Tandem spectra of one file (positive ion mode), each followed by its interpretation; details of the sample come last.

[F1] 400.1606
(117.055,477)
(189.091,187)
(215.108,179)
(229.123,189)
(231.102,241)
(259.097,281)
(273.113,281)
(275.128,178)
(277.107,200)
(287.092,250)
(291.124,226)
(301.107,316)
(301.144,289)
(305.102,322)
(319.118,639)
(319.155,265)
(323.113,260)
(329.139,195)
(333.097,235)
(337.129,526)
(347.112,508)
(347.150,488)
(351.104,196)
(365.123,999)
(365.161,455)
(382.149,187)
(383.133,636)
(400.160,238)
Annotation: C18H26NO9+; most likely C18H22O9 as [M+NH4]+. No structure assigned. Confidence 0.97. Observed at 4.1 min.

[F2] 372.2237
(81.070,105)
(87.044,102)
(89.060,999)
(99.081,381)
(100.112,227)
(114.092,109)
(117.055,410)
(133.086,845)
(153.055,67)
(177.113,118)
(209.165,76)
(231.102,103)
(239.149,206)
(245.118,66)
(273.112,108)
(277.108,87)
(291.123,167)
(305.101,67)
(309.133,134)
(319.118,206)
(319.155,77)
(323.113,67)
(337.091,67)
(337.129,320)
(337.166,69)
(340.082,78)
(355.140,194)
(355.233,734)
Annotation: The ion is C15H34NO9+. Confidence 0.98. Observed at 4.1 min.

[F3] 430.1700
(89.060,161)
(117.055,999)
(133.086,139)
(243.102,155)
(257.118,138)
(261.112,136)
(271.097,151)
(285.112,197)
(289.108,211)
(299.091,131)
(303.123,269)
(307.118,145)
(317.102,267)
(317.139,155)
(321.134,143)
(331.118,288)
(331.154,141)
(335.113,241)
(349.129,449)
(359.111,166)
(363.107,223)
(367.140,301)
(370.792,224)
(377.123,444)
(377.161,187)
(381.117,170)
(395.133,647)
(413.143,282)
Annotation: C19H28NO10+; most likely C19H24O10 as [M+NH4]+. No structure assigned. Confidence 0.95. Observed at 4.2 min.

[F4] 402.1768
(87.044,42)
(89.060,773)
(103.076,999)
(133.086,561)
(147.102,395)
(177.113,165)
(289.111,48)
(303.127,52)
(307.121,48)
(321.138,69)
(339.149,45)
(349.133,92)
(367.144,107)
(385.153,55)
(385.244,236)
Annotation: C18H28NO9+; most likely C18H24O9 as [M+NH4]+. No structure assigned. Confidence 0.98. Observed at 4.2 min.

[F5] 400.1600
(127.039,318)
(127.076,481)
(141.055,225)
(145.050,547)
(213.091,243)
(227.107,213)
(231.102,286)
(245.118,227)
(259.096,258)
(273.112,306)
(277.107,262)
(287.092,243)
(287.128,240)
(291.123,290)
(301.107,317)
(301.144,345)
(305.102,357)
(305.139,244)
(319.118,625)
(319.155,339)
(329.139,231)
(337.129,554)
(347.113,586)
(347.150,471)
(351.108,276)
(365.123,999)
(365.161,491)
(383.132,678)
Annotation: The ion is C18H26NO9+. Confidence 1.00. Observed at 4.2 min.

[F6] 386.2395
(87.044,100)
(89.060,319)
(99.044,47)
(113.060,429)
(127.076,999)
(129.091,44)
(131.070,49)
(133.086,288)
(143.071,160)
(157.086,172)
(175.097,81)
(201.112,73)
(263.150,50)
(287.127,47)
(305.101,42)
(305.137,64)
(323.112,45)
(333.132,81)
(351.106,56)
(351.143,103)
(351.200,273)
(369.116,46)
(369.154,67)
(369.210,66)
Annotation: C16H36NO9+; most likely C16H32O9 as [M+NH4]+. No structure assigned. Confidence 0.97. Observed at 4.3 min.

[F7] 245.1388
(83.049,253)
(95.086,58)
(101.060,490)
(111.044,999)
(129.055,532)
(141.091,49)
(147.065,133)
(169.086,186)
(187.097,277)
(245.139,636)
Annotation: The ion is C12H21O5+. Confidence 0.99. Observed at 4.5 min.

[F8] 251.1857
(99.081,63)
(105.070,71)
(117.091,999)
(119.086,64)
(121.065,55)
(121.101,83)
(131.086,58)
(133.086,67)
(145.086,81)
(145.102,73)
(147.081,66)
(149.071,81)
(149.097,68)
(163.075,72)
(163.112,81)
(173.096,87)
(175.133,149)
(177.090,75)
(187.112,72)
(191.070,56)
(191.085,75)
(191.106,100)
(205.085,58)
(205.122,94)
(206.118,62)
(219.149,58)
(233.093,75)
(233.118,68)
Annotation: C12H27O5+; most likely C12H26O5 as [M+H]+. No structure assigned. Likely class: Organooxygen compounds. Confidence 0.96. Observed at 4.5 min.

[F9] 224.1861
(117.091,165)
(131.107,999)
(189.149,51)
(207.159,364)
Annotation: C10H26NO4+; most likely C10H22O4 as [M+NH4]+. No structure assigned. Likely class: Organooxygen compounds. Confidence 0.99. Observed at 4.5 min.
Ranked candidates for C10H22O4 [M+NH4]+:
  COCC(C)OCC(C)OCC(C)O, p=0.08
  3-[3-(3-methoxypropoxy)propoxy]propan-1-ol, COCCCOCCCOCCCO, p=0.07
  1-[1-(2-methoxypropoxy)propan-2-yloxy]propan-2-ol, COC(C)COCC(C)OCC(C)O, p=0.07
  1-[2-(2-methoxypropoxy)propoxy]propan-2-ol, COC(C)COC(C)COCC(C)O, p=0.03
  other, p=0.75

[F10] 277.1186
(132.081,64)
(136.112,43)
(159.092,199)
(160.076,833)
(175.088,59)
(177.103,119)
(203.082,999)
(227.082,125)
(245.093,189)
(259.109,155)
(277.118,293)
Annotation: C14H17N2O4+; most likely C14H16N2O4 as [M+H]+. No structure assigned. Likely class: Indoles and derivatives. Confidence 0.98. Observed at 4.6 min.
Ranked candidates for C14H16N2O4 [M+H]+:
  COC(=O)CC(=O)NCCc1c[nH]c2ccc(O)cc12 (in silico), p=0.15
  Bufobutanoic Acid, O=C(O)CCC(=O)NCCc1c[nH]c2ccc(O)cc12, p=0.04
  other, p=0.81

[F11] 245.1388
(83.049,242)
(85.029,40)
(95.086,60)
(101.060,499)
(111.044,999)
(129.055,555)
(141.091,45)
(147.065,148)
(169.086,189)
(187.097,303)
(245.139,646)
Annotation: The ion is C12H21O5+. Confidence 0.99. Observed at 4.6 min.

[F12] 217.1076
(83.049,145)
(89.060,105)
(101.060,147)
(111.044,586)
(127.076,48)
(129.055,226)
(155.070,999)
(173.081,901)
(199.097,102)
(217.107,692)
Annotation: The ion is C10H17O5+. Confidence 0.99. Observed at 4.6 min.

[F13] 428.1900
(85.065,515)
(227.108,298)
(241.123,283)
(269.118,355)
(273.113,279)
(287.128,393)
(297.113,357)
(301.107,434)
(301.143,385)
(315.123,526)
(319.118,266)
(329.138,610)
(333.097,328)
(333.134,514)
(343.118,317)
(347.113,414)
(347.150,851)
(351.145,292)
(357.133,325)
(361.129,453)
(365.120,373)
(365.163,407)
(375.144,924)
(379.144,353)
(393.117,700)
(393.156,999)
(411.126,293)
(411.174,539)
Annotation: C20H30NO9+; most likely C20H26O9 as [M+NH4]+. No structure assigned. Confidence 0.98. Observed at 4.7 min.

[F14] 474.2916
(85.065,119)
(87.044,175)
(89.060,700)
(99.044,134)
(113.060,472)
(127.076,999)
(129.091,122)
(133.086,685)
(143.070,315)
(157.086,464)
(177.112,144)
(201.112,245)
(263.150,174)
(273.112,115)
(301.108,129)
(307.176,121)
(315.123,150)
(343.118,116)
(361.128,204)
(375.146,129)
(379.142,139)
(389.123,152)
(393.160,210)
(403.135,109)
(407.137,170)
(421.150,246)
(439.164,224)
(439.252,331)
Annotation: C20H44NO11+; most likely C20H40O11 as [M+NH4]+. No structure assigned. Confidence 0.90. Observed at 4.7 min.

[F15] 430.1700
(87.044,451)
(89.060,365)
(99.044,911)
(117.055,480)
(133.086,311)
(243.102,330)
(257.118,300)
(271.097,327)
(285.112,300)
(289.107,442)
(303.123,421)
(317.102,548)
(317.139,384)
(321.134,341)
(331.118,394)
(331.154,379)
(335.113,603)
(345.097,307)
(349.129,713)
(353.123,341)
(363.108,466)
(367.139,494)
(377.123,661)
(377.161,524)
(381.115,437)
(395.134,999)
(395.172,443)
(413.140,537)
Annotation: C19H28NO10+; most likely C19H24O10 as [M+NH4]+. No structure assigned. Confidence 0.95. Observed at 4.7 min.

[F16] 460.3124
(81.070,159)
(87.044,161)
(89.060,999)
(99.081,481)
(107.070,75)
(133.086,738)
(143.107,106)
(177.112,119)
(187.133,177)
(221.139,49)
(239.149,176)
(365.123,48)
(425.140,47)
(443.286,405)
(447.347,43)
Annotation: C20H46NO10+; most likely C20H42O10 as [M+NH4]+. No structure assigned. Confidence 0.98. Observed at 4.8 min.

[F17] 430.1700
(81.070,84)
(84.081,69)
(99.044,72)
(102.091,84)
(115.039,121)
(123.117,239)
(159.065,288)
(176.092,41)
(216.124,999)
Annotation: The ion is C19H28NO10+. Confidence 0.99. Observed at 4.9 min.

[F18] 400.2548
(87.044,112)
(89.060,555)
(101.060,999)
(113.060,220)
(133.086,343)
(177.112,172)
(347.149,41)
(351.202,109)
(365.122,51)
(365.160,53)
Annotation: C17H38NO9+; most likely C17H34O9 as [M+NH4]+. No structure assigned. Confidence 0.97. Observed at 4.9 min.

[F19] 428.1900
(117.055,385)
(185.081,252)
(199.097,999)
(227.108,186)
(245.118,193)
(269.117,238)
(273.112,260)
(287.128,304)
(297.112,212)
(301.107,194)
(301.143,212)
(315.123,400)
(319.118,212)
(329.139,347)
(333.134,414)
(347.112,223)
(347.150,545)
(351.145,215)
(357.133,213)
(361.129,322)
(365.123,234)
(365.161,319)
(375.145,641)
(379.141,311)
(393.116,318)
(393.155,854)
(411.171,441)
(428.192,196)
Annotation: C20H30NO9+; most likely C20H26O9 as [M+NH4]+. No structure assigned. Confidence 0.98. Observed at 5.0 min.

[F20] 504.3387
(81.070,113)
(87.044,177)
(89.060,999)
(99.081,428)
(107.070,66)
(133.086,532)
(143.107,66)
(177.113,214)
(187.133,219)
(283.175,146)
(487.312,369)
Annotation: C22H50NO11+; most likely C22H46O11 as [M+NH4]+. No structure assigned. Likely class: Organooxygen compounds. Confidence 0.99. Observed at 5.0 min.

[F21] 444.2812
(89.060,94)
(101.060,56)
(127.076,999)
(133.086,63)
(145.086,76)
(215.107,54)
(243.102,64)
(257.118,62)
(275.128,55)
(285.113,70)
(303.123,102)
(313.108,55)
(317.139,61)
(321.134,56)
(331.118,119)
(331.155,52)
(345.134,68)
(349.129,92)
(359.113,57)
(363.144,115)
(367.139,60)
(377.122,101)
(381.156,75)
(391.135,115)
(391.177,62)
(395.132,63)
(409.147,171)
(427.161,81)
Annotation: C19H42NO10+; most likely C19H38O10 as [M+NH4]+. No structure assigned. Confidence 0.90. Observed at 5.1 min.

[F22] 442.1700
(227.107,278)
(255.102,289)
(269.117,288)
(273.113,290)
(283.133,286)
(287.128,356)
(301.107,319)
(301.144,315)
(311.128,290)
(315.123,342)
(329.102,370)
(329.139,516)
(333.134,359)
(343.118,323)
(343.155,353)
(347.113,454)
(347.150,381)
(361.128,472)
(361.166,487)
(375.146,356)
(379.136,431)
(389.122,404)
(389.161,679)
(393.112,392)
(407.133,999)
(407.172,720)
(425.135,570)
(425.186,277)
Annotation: C20H28NO10+; most likely C20H24O10 as [M+NH4]+. No structure assigned. Confidence 0.97. Observed at 5.1 min.

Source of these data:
Source given for the study: environmental samples
Acquired on: Q Exactive
Run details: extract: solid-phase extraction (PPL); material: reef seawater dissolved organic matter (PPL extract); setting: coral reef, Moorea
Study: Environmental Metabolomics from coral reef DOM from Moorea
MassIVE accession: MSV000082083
